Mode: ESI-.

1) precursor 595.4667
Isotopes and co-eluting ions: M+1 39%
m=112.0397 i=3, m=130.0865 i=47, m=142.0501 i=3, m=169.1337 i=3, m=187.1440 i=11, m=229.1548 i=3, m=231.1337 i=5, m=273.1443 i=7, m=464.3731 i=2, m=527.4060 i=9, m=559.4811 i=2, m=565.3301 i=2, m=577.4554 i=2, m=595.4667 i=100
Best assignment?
Ion formula probably C34H63N2O6-. (p = 0.76). Eluted at 179 s. CE 35.
Peaks:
  595.4667 precursor
  577.4554 C34H61N2O5- loss of H2O
  464.3731 C28H50NO4-
  273.1443 C12H21N2O5-
  231.1337 C10H19N2O4-
  229.1548 C11H21N2O3-
  187.1440 C9H19N2O2-
  169.1337 C9H17N2O-
  142.0501 C6H8NO3-
  130.0865 C6H12NO2-
  112.0397 C5H6NO2-

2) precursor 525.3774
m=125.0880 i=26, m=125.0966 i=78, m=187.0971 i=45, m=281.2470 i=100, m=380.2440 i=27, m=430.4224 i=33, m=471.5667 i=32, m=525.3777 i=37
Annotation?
Composition C30H53O7-; not identified further. (p = 1.00). Eluted at 161 s. CE 35.
Peaks:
  525.3777 precursor
  281.2470 C18H33O2-
  187.0971 C9H15O4-
  125.0966 C8H13O-

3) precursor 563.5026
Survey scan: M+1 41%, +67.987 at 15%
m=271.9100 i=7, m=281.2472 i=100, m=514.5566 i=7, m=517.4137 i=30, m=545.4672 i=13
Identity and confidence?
Composition C36H67O4-; not identified further. (p = 1.00). Eluted at 177 s. CE 35.
Peaks:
  281.2472 C18H33O2-

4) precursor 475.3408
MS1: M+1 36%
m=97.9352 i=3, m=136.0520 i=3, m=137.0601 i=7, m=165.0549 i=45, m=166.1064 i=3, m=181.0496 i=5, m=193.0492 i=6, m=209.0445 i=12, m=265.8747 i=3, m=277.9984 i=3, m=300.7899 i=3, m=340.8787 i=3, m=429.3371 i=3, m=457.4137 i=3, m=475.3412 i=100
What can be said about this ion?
Composition C29H47O5-; not identified further. (p = 0.99). Eluted at 173 s. CE 35.
Peaks:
  475.3412 precursor
  209.0445 C10H9O5-
  193.0492 C10H9O4-
  181.0496 C9H9O4-
  165.0549 C9H9O3-
  137.0601 C8H9O2-

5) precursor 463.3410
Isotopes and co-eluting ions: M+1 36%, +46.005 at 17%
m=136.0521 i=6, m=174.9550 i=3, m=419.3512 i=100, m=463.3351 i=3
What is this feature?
Composition C28H47O5-; not identified further. (p = 0.98). Eluted at 163 s. CE 35.
Peaks:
  463.3351 precursor
  419.3512 C27H47O3- loss of CO2

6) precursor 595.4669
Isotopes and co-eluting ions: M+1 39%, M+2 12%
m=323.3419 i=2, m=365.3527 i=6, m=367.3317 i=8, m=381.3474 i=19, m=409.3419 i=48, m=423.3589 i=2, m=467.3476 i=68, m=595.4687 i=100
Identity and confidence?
Ion formula probably C34H63N2O6-. (p = 0.62). Eluted at 161 s. CE 35.
Peaks:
  595.4687 precursor
  467.3476 C26H47N2O5-
  409.3419 C24H45N2O3-
  381.3474 C23H45N2O2-
  367.3317 C22H43N2O2-
  365.3527 C23H45N2O-

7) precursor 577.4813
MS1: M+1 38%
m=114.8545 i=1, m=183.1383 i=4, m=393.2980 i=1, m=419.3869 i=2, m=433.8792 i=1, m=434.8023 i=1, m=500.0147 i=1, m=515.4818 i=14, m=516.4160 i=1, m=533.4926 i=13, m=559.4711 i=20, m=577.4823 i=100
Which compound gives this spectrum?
Composition C36H65O5-; not identified further. (p = 0.95). Eluted at 182 s. CE 35.
Peaks:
  577.4823 precursor
  559.4711 C36H63O4- loss of H2O
  533.4926 C35H65O3- loss of CO2
  515.4818 C35H63O2- loss of CH2O3
  419.3869 C28H51O2-
  393.2980 C24H41O4-
  183.1383 C11H19O2-

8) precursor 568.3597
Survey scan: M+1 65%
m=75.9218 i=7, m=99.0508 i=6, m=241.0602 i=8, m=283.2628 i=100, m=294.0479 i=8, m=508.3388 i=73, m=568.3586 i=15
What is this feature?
lysophosphatidylcholine; LPC 18:0; C26H54NO7P; [M+HCOO]-. Branching and the place of the chain on the backbone are not determined. Eluted at 166 s. CE 35.
Peaks:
  568.3586 precursor
  508.3388 C25H51NO7P- loss of C2H4O2
  283.2628 C18H35O2-

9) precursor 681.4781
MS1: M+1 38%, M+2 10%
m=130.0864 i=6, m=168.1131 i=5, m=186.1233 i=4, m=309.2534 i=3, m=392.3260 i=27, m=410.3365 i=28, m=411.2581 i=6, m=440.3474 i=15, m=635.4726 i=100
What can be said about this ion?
Composition C36H65N4O8-; not identified further. (p = 0.98). Eluted at 183 s. CE 35.
Peaks:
  635.4726 C35H63N4O6- loss of CH2O2
  440.3474 C24H46N3O4-
  411.2581 C20H35N4O5-
  410.3365 C23H44N3O3-
  392.3260 C23H42N3O2-
  168.1131 C8H14N3O-
  130.0864 C6H12NO2-

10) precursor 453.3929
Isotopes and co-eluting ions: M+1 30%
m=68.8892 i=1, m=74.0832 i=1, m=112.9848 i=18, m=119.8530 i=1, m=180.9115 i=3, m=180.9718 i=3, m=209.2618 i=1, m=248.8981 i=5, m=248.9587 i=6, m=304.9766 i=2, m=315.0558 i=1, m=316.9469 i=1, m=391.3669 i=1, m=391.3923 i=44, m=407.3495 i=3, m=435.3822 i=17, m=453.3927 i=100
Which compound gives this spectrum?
C28H53O4-; most likely C28H54O4 as [M-H]-. No structure assigned. (p = 0.96). Eluted at 180 s. CE 35.
Peaks:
  453.3927 precursor
  435.3822 C28H51O3- loss of H2O
  391.3923 C27H51O- loss of CH2O3

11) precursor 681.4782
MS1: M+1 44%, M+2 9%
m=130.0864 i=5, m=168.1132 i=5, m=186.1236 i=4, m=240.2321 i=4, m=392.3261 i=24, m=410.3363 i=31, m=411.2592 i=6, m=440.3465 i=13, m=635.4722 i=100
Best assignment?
Composition C36H65N4O8-; not identified further. (p = 0.98). Eluted at 180 s. CE 35.
Peaks:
  635.4722 C35H63N4O6- loss of CH2O2
  440.3465 C24H46N3O4-
  411.2592 C20H35N4O5-
  410.3363 C23H44N3O3-
  392.3261 C23H42N3O2-
  240.2321 C15H30NO-
  186.1236 C8H16N3O2-
  168.1132 C8H14N3O-
  130.0864 C6H12NO2-

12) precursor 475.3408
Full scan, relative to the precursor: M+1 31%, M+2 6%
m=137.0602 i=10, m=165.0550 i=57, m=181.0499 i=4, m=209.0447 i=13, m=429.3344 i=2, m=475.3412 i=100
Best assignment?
Composition C29H47O5-; not identified further. (p = 0.99). Eluted at 165 s. CE 35.
Peaks:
  475.3412 precursor
  209.0447 C10H9O5-
  181.0499 C9H9O4-
  165.0550 C9H9O3-
  137.0602 C8H9O2-

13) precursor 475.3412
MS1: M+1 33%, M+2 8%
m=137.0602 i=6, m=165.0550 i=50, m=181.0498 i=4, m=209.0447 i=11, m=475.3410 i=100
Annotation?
Composition C29H47O5-; not identified further. (p = 0.99). Eluted at 161 s. CE 35.
Peaks:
  475.3410 precursor
  209.0447 C10H9O5-
  181.0498 C9H9O4-
  165.0550 C9H9O3-
  137.0602 C8H9O2-

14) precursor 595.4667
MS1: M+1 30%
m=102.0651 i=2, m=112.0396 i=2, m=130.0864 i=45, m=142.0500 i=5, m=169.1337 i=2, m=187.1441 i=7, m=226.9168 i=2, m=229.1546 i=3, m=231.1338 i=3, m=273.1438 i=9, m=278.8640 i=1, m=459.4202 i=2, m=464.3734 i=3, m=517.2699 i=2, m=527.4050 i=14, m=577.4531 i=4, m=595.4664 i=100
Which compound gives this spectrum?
Ion formula probably C34H63N2O6-. (p = 0.76). Eluted at 182 s. CE 35.
Peaks:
  595.4664 precursor
  527.4050 C29H55N2O6- loss of C5H8
  464.3734 C28H50NO4-
  273.1438 C12H21N2O5-
  231.1338 C10H19N2O4-
  229.1546 C11H21N2O3-
  187.1441 C9H19N2O2-
  142.0500 C6H8NO3-
  130.0864 C6H12NO2-
  112.0396 C5H6NO2-

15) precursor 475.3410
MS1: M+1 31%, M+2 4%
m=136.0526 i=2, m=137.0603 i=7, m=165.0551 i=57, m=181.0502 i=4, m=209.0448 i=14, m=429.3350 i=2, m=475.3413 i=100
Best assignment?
Composition C29H47O5-; not identified further. (p = 0.99). Eluted at 170 s. CE 35.
Peaks:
  475.3413 precursor
  209.0448 C10H9O5-
  181.0502 C9H9O4-
  165.0551 C9H9O3-
  137.0603 C8H9O2-

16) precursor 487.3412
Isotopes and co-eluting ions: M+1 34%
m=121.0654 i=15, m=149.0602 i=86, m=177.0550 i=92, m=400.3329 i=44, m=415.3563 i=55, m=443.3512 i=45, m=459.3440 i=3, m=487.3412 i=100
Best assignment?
Composition C30H47O5-; not identified further. (p = 1.00). Eluted at 178 s. CE 35.
Peaks:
  487.3412 precursor
  443.3512 C29H47O3- loss of CO2
  415.3563 C28H47O2- loss of C2O3
  400.3329 C27H44O2-•
  177.0550 C10H9O3-
  149.0602 C9H9O2-
  121.0654 C8H9O-

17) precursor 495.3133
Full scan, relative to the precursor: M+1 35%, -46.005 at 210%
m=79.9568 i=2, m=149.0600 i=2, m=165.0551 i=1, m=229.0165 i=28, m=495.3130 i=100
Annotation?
Composition C28H47O5S-; not identified further. Likely class: Prenol lipids. (p = 0.98). Eluted at 167 s. CE 35.
Peaks:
  495.3130 precursor
  229.0165 C9H9O5S-
  165.0551 C9H9O3-
  149.0600 C9H9O2-

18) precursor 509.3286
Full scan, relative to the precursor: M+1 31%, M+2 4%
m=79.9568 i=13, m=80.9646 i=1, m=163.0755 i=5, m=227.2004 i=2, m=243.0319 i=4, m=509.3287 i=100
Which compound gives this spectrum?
C29H49O5S-; most likely C29H50O5S as [M-H]-. No structure assigned. (p = 0.96). Eluted at 178 s. CE 35.
Peaks:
  509.3287 precursor
  243.0319 C10H11O5S-
  227.2004 C14H27O2-
  163.0755 C10H11O2-
  80.9646 HO3S-
Candidates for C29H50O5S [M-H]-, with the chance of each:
  Cc1c(C)c2c(c(C)c1OS(=O)(=O)O)CCC(C)(CCCC(C)CCCC(C)CCCC(C)C)O2 (in silico): 0.18
  CCCC(CS(=O)(=O)O)Oc1c(C)c(C)c2c(c1C)CCC(C)(CCCC(C)CCCC(C)C)O2: 0.05
  not listed: 0.77

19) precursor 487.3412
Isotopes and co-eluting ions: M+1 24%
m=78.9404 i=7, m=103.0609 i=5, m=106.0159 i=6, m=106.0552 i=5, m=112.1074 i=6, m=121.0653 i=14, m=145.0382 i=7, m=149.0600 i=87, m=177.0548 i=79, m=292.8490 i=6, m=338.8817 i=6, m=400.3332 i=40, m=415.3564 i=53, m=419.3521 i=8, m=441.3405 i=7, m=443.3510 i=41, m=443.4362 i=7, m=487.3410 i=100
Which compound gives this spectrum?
Composition C30H47O5-; not identified further. (p = 1.00). Eluted at 181 s. CE 35.
Peaks:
  487.3410 precursor
  443.3510 C29H47O3- loss of CO2
  415.3564 C28H47O2- loss of C2O3
  400.3332 C27H44O2-•
  177.0548 C10H9O3-
  149.0600 C9H9O2-
  121.0653 C8H9O-

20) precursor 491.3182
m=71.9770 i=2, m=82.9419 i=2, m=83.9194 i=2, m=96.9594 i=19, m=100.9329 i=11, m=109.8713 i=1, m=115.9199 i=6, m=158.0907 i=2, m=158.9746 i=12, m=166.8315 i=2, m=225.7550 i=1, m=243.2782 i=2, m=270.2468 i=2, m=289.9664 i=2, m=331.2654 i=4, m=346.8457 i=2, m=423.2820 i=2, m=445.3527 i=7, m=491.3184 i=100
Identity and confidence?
Composition C29H47O4S-; not identified further. Another ion of the same compound would help confirm this. (p = 0.91). Eluted at 180 s. CE 35.
Peaks:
  491.3184 precursor
  331.2654 C19H39O2S-
  158.9746 C5H3O4S-
  96.9594 HO4S-

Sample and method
Organism: Homo sapiens
Acquired on: Obitrap ID-X Tribrid
Time: 872 days post-mortem
Method: HILIC, negative ESI, metabolomics
Clinical group: deceased body donor
Decomposition stage: Skeletonised
Material: tibial bone
Dataset: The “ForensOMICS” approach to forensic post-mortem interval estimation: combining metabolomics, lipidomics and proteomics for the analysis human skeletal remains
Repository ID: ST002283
